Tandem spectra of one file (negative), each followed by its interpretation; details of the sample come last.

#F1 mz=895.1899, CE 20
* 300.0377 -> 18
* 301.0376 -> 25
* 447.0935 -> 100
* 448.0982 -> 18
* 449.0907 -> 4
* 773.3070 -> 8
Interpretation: The ion is C42H39O22-. Class: Flavonoids. Confidence 0.96. RT 19 s.

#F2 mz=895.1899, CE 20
* 300.0231 -> 27
* 300.0474 -> 6
* 300.3730 -> 8
* 301.0344 -> 15 = C15H9O7-
* 447.0959 -> 100
* 448.0903 -> 9
* 449.1013 -> 6
Interpretation: The ion is C42H39O22-. Class: Flavonoids. Confidence 1.00. RT 20 s.
Structure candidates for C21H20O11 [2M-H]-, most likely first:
quercitrin, CC1OC(Oc2c(-c3ccc(O)c(O)c3)oc3cc(O)cc(O)c3c2=O)C(O)C(O)C1O (30%)
not listed (70%)

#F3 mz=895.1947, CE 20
* 300.0280 -> 29
* 301.0404 -> 23 = C8H13O12-
* 302.0342 -> 10
* 447.0872 -> 100
* 448.0961 -> 25
Interpretation: The ion is C42H39O22-. Class: Flavonoids. Confidence 1.00. RT 22 s.
Structure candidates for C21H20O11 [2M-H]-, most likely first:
quercitrin, CC1OC(Oc2c(-c3ccc(O)c(O)c3)oc3cc(O)cc(O)c3c2=O)C(O)C(O)C1O (30%)
not listed (70%)

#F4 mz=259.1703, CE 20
* 107.0491 -> 9 = C7H7O-
* 122.0382 -> 10
* 122.0462 -> 7
* 134.0307 -> 8
* 135.0446 -> 100 = C8H7O2-
* 136.0542 -> 90
* 137.0574 -> 72
* 138.0543 -> 5
* 148.0572 -> 44
* 149.0620 -> 27 = C9H9O2-
* 157.0757 -> 5
* 159.0359 -> 7
* 159.0517 -> 10
* 160.0565 -> 10
* 174.0637 -> 9
* 175.0728 -> 31
* 176.0734 -> 6
* 177.1036 -> 7
* 189.0910 -> 10 = C12H13O2- (loss of C5H10)
* 215.9638 -> 6
* 229.1151 -> 6
* 244.1434 -> 10
Interpretation: Likely formula C17H24O2 ([M-H]-, ion C17H23O2-). Confidence 0.96. RT 38 s.
Structure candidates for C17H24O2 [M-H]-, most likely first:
CC(C)=CCCC(C)=CCc1cc(O)cc(C)c1O (6%)
CC(C)=CCCC(C)=CCc1c(O)cc(C)cc1O (5%)
CC(C)=CCCC1(C)CCc2cc(O)cc(C)c2O1 (5%)
CC(C)=CCCC(C)=CCc1c(C)cc(O)cc1O (4%)
not listed (80%)

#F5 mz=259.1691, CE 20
* 107.0482 -> 20 = C7H7O-
* 122.0244 -> 8
* 122.0394 -> 28
* 131.0837 -> 18
* 135.0468 -> 54 = C8H7O2-
* 136.0532 -> 100
* 137.0573 -> 93
* 148.0520 -> 40
* 149.0576 -> 26
* 159.0524 -> 18
* 174.0711 -> 13
* 175.0742 -> 26 = C11H11O2- (loss of C6H12)
* 189.0986 -> 5
* 227.1141 -> 12
* 229.1348 -> 6
* 244.1373 -> 27
Interpretation: Likely formula C17H24O2 ([M-H]-, ion C17H23O2-). Class: Prenol lipids. Confidence 0.95. RT 41 s.
Structure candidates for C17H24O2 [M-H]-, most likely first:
CC(C)=CCCC(C)=CCc1cc(O)cc(C)c1O (6%)
CC(C)=CCCC(C)=CCc1c(O)cc(C)cc1O (5%)
CC(C)=CCCC1(C)CCc2cc(O)cc(C)c2O1 (5%)
CC(C)=CCCC(C)=CCc1c(C)cc(O)cc1O (4%)
not listed (80%)

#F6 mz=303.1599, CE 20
* 135.0400 -> 42
* 148.0437 -> 22
* 161.0250 -> 23 = C9H5O3-
* 188.0854 -> 14
* 189.0873 -> 14
* 211.1116 -> 100 = C15H15O- (loss of C3H8O3)
* 243.1372 -> 18 = C16H19O2- (loss of C2H4O2)
* 244.8164 -> 14
* 257.1546 -> 35 = C17H21O2- (loss of CH2O2)
* 258.1527 -> 15
Interpretation: The ion is C18H23O4-. Confidence 0.91. RT 47 s.

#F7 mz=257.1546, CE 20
* 107.0516 -> 47 = C7H7O-
* 119.0506 -> 26 = C8H7O-
* 135.0442 -> 100 = C8H7O2-
* 136.0492 -> 22
* 173.0607 -> 10 = C11H9O2- (loss of C6H12)
* 174.0591 -> 11
* 174.0688 -> 17
* 187.0680 -> 13
* 188.0863 -> 12
* 189.0901 -> 13 = C12H13O2- (loss of C5H8)
Interpretation: Likely formula C17H22O2 ([M-H]-, ion C17H21O2-). Confidence 0.87. RT 59 s.
Structure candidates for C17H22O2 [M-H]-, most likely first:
2,8-dimethyl-2-(4-methylpent-3-enyl)chromen-6-ol, CC(C)=CCCC1(C)C=Cc2cc(O)cc(C)c2O1 (22%)
Cannabichromeorcin, CC(C)=CCCC1(C)C=Cc2c(O)cc(C)cc2O1 (15%)
2,7-dimethyl-2-(4-methylpent-3-enyl)chromen-6-ol, CC(C)=CCCC1(C)C=Cc2cc(O)c(C)cc2O1 (12%)
2,5-dimethyl-2-(4-methylpent-3-enyl)chromen-7-ol, CC(C)=CCCC1(C)C=Cc2c(C)cc(O)cc2O1 (in silico) (3%)
not listed (48%)

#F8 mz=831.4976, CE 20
* 152.9900 -> 4
* 223.0017 -> 4
* 223.0118 -> 2 = C6H7O9-
* 241.0119 -> 26
* 242.0158 -> 3
* 255.2315 -> 23 = C16H31O2-
* 256.2393 -> 4
* 259.0263 -> 2 = C13H7O6-
* 277.2151 -> 24 = C18H29O2-
* 278.2220 -> 7
* 297.0351 -> 4
* 315.0488 -> 2
* 391.2248 -> 10
* 392.2252 -> 1
* 393.2336 -> 2
* 413.2166 -> 2 = C21H33O8-
* 553.2722 -> 7 = C25H46O11P-
* 554.2817 -> 1
* 571.2858 -> 2 = C25H48O12P-
* 575.2469 -> 1
* 819.1124 -> 1
* 831.5014 -> 100 = C43H76O13P- (precursor)
Interpretation: PI 16:0_18:3, C43H77O13P, [M-H]-; phosphatidylinositol by its class-specific fragments. RT 213 s.

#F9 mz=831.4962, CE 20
* 152.9963 -> 4 = C3H6O5P-
* 223.0061 -> 5
* 241.0101 -> 17 = C6H10O8P-
* 241.0651 -> 2
* 242.0119 -> 1
* 255.2319 -> 31 = C16H31O2-
* 256.2401 -> 4
* 277.2152 -> 29 = C18H29O2-
* 278.2248 -> 3
* 295.7737 -> 1
* 297.0420 -> 5 = C16H9O6-
* 391.2196 -> 10
* 392.2272 -> 2
* 497.2510 -> 1
* 553.2770 -> 10 = C25H46O11P-
* 554.2710 -> 4
* 831.4960 -> 100 = C43H76O13P- (precursor)
Interpretation: [M-H]- of PI 16:0_18:3, C43H77O13P (rule-based lipid annotation). RT 215 s.

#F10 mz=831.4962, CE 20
* 152.9957 -> 5 = C3H6O5P-
* 223.0023 -> 6
* 241.0113 -> 23
* 242.0236 -> 4
* 255.2306 -> 24 = C16H31O2-
* 256.2259 -> 5
* 259.0163 -> 2
* 277.2166 -> 29 = C18H29O2-
* 278.2242 -> 4
* 278.3367 -> 2
* 297.0325 -> 4
* 297.0497 -> 2
* 315.0436 -> 1
* 391.2228 -> 8
* 392.2248 -> 2
* 553.2860 -> 9
* 554.2568 -> 1
* 554.2848 -> 1
* 572.2716 -> 2
* 831.4960 -> 100 = C43H76O13P- (precursor)
Interpretation: PI 16:0_18:3, C43H77O13P, [M-H]-; phosphatidylinositol by its class-specific fragments. RT 215 s.

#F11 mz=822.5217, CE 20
* 277.2162 -> 100 = C18H29O2-
* 278.2188 -> 20
* 502.2913 -> 6 = C25H45NO7P-
* 762.5076 -> 43 = C43H73NO8P- (loss of C2H4O2)
* 763.5018 -> 20
* 764.5214 -> 4
* 822.5117 -> 8
Interpretation: phosphatidylcholine; PC 18:3_18:3; C44H76NO8P; [M+HCOO]-. RT 217 s.

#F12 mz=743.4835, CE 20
* 152.9959 -> 8 = C3H6O5P-
* 255.2316 -> 100 = C16H31O2-
* 256.2363 -> 18
* 277.2157 -> 37 = C18H29O2-
* 278.2178 -> 9
* 413.2057 -> 4
* 743.4847 -> 51 = C40H72O10P- (precursor)
Interpretation: Lipid: PG 16:0_18:3 (C40H73O10P, [M-H]-). RT 218 s.

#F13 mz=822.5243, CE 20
* 168.0471 -> 3
* 277.2155 -> 100 = C18H29O2-
* 277.3354 -> 4
* 278.2186 -> 17
* 502.3012 -> 5
* 762.4998 -> 46 = C43H73NO8P- (loss of C2H4O2)
* 763.5081 -> 21
* 764.5081 -> 5
* 775.3967 -> 4
* 822.5200 -> 5 = C45H77NO10P- (precursor)
Interpretation: Fragments are those of a phosphatidylcholine. Mass fits PC 18:3_18:3, C44H76NO8P, as [M+HCOO]-. RT 218 s.

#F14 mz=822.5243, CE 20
* 277.2161 -> 100 = C18H29O2-
* 278.2192 -> 16
* 433.4225 -> 5
* 502.2984 -> 7
* 762.5075 -> 59 = C43H73NO8P- (loss of C2H4O2)
* 763.5049 -> 26
* 764.4864 -> 5 = C42H71NO9P- (loss of C3H6O)
* 822.5222 -> 4 = C45H77NO10P- (precursor)
Interpretation: phosphatidylcholine; PC 18:3_18:3; C44H76NO8P; [M+HCOO]-. RT 219 s.

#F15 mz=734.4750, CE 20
* 277.2168 -> 100 = C18H29O2-
* 278.2136 -> 16 = C17H28NO2-
* 474.2597 -> 5 = C23H41NO7P-
* 734.4709 -> 11 = C41H69NO8P- (precursor)
Interpretation: [M-H]- of PE 18:3_18:3, C41H70NO8P (rule-based lipid annotation). RT 219 s.

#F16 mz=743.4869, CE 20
* 152.9940 -> 7 = C3H6O5P-
* 255.2322 -> 100 = C16H31O2-
* 256.2307 -> 23
* 277.2155 -> 57 = C18H29O2-
* 278.2181 -> 12
* 413.2087 -> 5 = C21H34O6P-
* 743.4866 -> 49 = C40H72O10P- (precursor)
Interpretation: phosphatidylglycerol (or its isomer BMP); PG 16:0_18:3; C40H73O10P; [M-H]-. RT 220 s.

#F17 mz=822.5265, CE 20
* 277.2159 -> 100 = C18H29O2-
* 278.2213 -> 17
* 502.2915 -> 4
* 762.5032 -> 44 = C43H73NO8P- (loss of C2H4O2)
* 763.5114 -> 18
* 820.5219 -> 4
* 822.5235 -> 4
Interpretation: Fragments are those of a phosphatidylcholine. Mass fits PC 18:3_18:3, C44H76NO8P, as [M+HCOO]-. RT 220 s.

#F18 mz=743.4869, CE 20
* 255.2322 -> 100 = C16H31O2-
* 256.2336 -> 18
* 257.2412 -> 4
* 277.2181 -> 53 = C18H29O2-
* 278.2176 -> 8
* 743.4860 -> 79 = C40H72O10P- (precursor)
Interpretation: Likely formula C40H73O10P ([M-H]-, ion C40H72O10P-). Class: Glycerophospholipids. Confidence 1.00. RT 220 s.

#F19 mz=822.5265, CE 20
* 277.2158 -> 100 = C18H29O2-
* 277.2510 -> 4 = C19H33O-
* 278.2134 -> 8 = C17H28NO2-
* 762.5105 -> 46 = C43H73NO8P- (loss of C2H4O2)
* 763.5186 -> 17 = C44H76O8P- (loss of CHNO2)
* 764.5236 -> 10
* 820.5002 -> 18
* 822.5305 -> 21 = C45H77NO10P- (precursor)
Interpretation: Lipid: PC 18:3_18:3 (C44H76NO8P, [M+HCOO]-). RT 220 s.

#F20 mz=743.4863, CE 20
* 152.9892 -> 3
* 171.0055 -> 4
* 176.8697 -> 6
* 227.0319 -> 8 = C6H12O7P-
* 253.2158 -> 4 = C16H29O2-
* 255.2321 -> 100 = C16H31O2-
* 256.2330 -> 8
* 257.2589 -> 3
* 277.2176 -> 61 = C18H29O2-
* 278.2172 -> 11
* 279.2212 -> 6
* 279.2439 -> 4
* 505.2526 -> 6 = C24H42O9P-
* 743.4813 -> 57 = C40H72O10P- (precursor)
Interpretation: Likely formula C40H73O10P ([M-H]-, ion C40H72O10P-). Class: Glycerophospholipids. Confidence 0.95. RT 221 s.

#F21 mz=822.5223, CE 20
* 124.9695 -> 11
* 161.0412 -> 4
* 168.0380 -> 24
* 224.0719 -> 3
* 226.0029 -> 7
* 226.0471 -> 4
* 277.2143 -> 100 = C18H29O2-
* 279.2267 -> 10
* 484.2885 -> 4
* 762.5024 -> 38 = C43H73NO8P- (loss of C2H4O2)
* 763.5138 -> 10
* 820.5201 -> 8
Interpretation: [M+HCOO]- of PC 18:3_18:3, C44H76NO8P (rule-based lipid annotation). RT 221 s.

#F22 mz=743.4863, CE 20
* 152.9977 -> 6
* 253.2172 -> 4
* 255.2020 -> 11
* 255.2319 -> 100 = C16H31O2-
* 256.2240 -> 8
* 256.2406 -> 9
* 257.2460 -> 5 = C16H33O2-
* 277.2167 -> 55 = C18H29O2-
* 278.2176 -> 6
* 279.2323 -> 30 = C18H31O2-
* 487.2374 -> 4
* 507.2614 -> 23
* 508.2782 -> 6
* 743.4802 -> 67 = C40H72O10P- (precursor)
Interpretation: Fragments are those of a phosphatidylglycerol (or its isomer BMP). Mass fits PG 16:0_18:3, C40H73O10P, as [M-H]-. RT 221 s.

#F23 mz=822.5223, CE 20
* 179.1706 -> 4
* 234.2319 -> 9
* 274.1512 -> 27
* 277.2146 -> 95 = C18H29O2-
* 278.2203 -> 20
* 502.2890 -> 3
* 612.4387 -> 4
* 701.5226 -> 6
* 762.5049 -> 100 = C43H73NO8P- (loss of C2H4O2)
* 763.5109 -> 15
* 764.5101 -> 8
* 764.5433 -> 7
* 764.7507 -> 4
* 765.4924 -> 3
* 791.5531 -> 13
* 820.5269 -> 33
* 822.5164 -> 29
Interpretation: Lipid: PC 18:3_18:3 (C44H76NO8P, [M+HCOO]-). RT 221 s.

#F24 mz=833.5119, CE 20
* 152.9969 -> 7 = C3H6O5P-
* 222.9987 -> 6 = C6H8O7P-
* 241.0132 -> 18
* 241.0361 -> 2 = C10H9O7-
* 242.0141 -> 1
* 255.2039 -> 1
* 255.2328 -> 20 = C16H31O2-
* 256.2344 -> 2
* 259.0244 -> 1
* 279.2335 -> 28 = C18H31O2-
* 280.2319 -> 8
* 297.0406 -> 2
* 315.0492 -> 1
* 391.2271 -> 7
* 391.3855 -> 1
* 392.2319 -> 2
* 410.2325 -> 2
* 553.2817 -> 8
* 554.2805 -> 1
* 571.2963 -> 1
* 833.5164 -> 100 = C43H78O13P- (precursor)
Interpretation: PI 16:0_18:2, C43H79O13P, [M-H]-; phosphatidylinositol by its class-specific fragments. RT 222 s.

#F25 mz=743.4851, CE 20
* 152.9938 -> 31 = C3H6O5P-
* 171.0013 -> 3
* 227.0312 -> 8 = C6H12O7P-
* 253.2174 -> 21 = C16H29O2-
* 255.2341 -> 27 = C16H31O2-
* 256.2400 -> 8
* 277.2145 -> 15 = C18H29O2-
* 278.2210 -> 6
* 279.2070 -> 14 = C14H32O3P-
* 279.2314 -> 100 = C18H31O2-
* 280.2322 -> 16
* 281.2353 -> 4
* 507.2728 -> 78 = C24H44O9P-
* 507.4005 -> 3
* 508.2708 -> 25
* 509.3071 -> 5
* 743.4833 -> 48 = C40H72O10P- (precursor)
Interpretation: Fragments are those of a phosphatidylglycerol (or its isomer BMP). Mass fits PG 34:3, C40H73O10P, as [M-H]-. RT 222 s.

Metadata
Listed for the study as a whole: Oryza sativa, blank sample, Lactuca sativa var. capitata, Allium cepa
MS platform: Waters Xevo G2 Q-Tof
Sample: organism: Lindera praecox; tissue: leaf, stem
Title: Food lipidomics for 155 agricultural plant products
